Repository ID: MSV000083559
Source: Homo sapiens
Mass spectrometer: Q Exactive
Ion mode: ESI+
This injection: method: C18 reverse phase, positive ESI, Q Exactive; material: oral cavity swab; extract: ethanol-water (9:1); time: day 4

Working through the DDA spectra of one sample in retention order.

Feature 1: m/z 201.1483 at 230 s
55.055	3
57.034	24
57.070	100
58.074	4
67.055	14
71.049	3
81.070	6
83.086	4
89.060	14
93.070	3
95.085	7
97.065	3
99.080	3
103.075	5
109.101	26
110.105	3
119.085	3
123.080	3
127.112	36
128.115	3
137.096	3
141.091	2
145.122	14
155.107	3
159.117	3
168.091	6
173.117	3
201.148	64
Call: Ion formula C11H21O3+; adduct and structure open.
Assigned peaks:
  m/z 57.034 C3H5O+ (loss of C8H16O2)
  m/z 57.070 C4H9+ (loss of C7H12O3)
  m/z 67.055 C5H7+ (loss of C6H14O3)
  m/z 81.070 C6H9+ (loss of C5H12O3)
  m/z 95.085 C7H11+ (loss of C4H10O3)
  m/z 103.075 C5H11O2+ (loss of C6H10O)
  m/z 109.101 C8H13+ (loss of C3H8O3)
  m/z 127.112 C8H15O+ (loss of C3H6O2)
  m/z 145.122 C8H17O2+ (loss of C3H4O)
  m/z 201.148 precursor

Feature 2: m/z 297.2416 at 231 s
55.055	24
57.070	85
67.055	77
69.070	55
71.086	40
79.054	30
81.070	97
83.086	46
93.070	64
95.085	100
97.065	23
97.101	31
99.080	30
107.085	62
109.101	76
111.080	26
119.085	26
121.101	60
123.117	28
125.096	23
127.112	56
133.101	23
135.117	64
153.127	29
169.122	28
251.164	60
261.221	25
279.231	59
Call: Ion C18H33O3+, likely [M+H]+ of C18H32O3; structure open.
Assigned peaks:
  m/z 55.055 C4H7+
  m/z 57.070 C4H9+
  m/z 67.055 C5H7+
  m/z 69.070 C5H9+
  m/z 71.086 C5H11+
  m/z 79.054 C6H7+
  m/z 81.070 C6H9+
  m/z 83.086 C6H11+
  m/z 93.070 C7H9+
  m/z 95.085 C7H11+
  m/z 97.065 C6H9O+
  m/z 97.101 C7H13+
  m/z 99.080 C6H11O+ (loss of C12H22O2)
  m/z 107.085 C8H11+ (loss of C10H22O3)
  m/z 109.101 C8H13+ (loss of C10H20O3)
  m/z 111.080 C7H11O+ (loss of C11H22O2)
  m/z 119.085 C9H11+ (loss of C9H22O3)
  m/z 123.117 C9H15+ (loss of C9H18O3)
  m/z 127.112 C8H15O+ (loss of C10H18O2)
  m/z 133.101 C10H13+ (loss of C8H20O3)
  m/z 135.117 C10H15+ (loss of C8H18O3)
  m/z 153.127 C10H17O+ (loss of C8H16O2)
  m/z 169.122 C10H17O2+ (loss of C8H16O)
  m/z 261.221 C18H29O+ (loss of 2 H2O)
  m/z 279.231 C18H31O2+ (loss of H2O)

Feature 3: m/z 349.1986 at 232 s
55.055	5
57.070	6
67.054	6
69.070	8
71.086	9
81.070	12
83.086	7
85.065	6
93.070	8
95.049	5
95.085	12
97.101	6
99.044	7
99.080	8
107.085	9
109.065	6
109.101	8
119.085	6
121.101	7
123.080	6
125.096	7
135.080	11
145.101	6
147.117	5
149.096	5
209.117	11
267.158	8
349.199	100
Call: Ion formula C20H29O5+; adduct and structure open.
Assigned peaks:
  m/z 55.055 C4H7+
  m/z 57.070 C4H9+
  m/z 67.054 C5H7+
  m/z 69.070 C5H9+
  m/z 71.086 C5H11+
  m/z 81.070 C6H9+
  m/z 83.086 C6H11+
  m/z 85.065 C5H9O+
  m/z 93.070 C7H9+
  m/z 95.049 C6H7O+
  m/z 95.085 C7H11+
  m/z 97.101 C7H13+
  m/z 99.044 C5H7O2+
  m/z 99.080 C6H11O+
  m/z 107.085 C8H11+
  m/z 109.065 C7H9O+
  m/z 109.101 C8H13+
  m/z 119.085 C9H11+
  m/z 145.101 C11H13+
  m/z 147.117 C11H15+
  m/z 149.096 C10H13O+
  m/z 209.117 C12H17O3+ (loss of C8H12O2)
  m/z 267.158 C15H23O4+ (loss of C5H6O)
  m/z 349.199 precursor

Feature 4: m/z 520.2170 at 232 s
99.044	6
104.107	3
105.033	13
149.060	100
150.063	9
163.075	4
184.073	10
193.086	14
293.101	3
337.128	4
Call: Ion C26H34NO10+, likely [M+NH4]+ of C26H30O10; structure open. Class: Benzene and substituted derivatives.
Assigned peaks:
  m/z 99.044 C5H7O2+
  m/z 105.033 C7H5O+
  m/z 149.060 C9H9O2+
  m/z 193.086 C11H13O3+
Ranked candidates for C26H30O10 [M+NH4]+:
  O=C(CCC(=O)OCCOCCOC(=O)c1ccccc1)OCCOCCOC(=O)c1ccccc1 (in silico), p=23%
  none of these, p=77%

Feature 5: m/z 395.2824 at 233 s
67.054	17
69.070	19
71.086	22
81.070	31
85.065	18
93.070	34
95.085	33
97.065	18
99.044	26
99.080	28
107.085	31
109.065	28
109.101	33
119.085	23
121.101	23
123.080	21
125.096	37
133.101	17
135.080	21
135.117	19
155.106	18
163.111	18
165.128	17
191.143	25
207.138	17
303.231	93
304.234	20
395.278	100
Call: Ion formula C23H39O5+; adduct and structure open.
Assigned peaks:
  m/z 67.054 C5H7+
  m/z 69.070 C5H9+
  m/z 71.086 C5H11+
  m/z 81.070 C6H9+
  m/z 85.065 C5H9O+
  m/z 93.070 C7H9+
  m/z 95.085 C7H11+
  m/z 97.065 C6H9O+
  m/z 99.044 C5H7O2+
  m/z 99.080 C6H11O+
  m/z 107.085 C8H11+
  m/z 109.065 C7H9O+
  m/z 109.101 C8H13+
  m/z 119.085 C9H11+
  m/z 133.101 C10H13+
  m/z 135.117 C10H15+
  m/z 155.106 C9H15O2+
  m/z 163.111 C11H15O+
  m/z 165.128 C11H17O+
  m/z 191.143 C13H19O+
  m/z 207.138 C13H19O2+ (loss of C10H20O3)
  m/z 303.231 C20H31O2+ (loss of C3H8O3)
  m/z 395.278 precursor
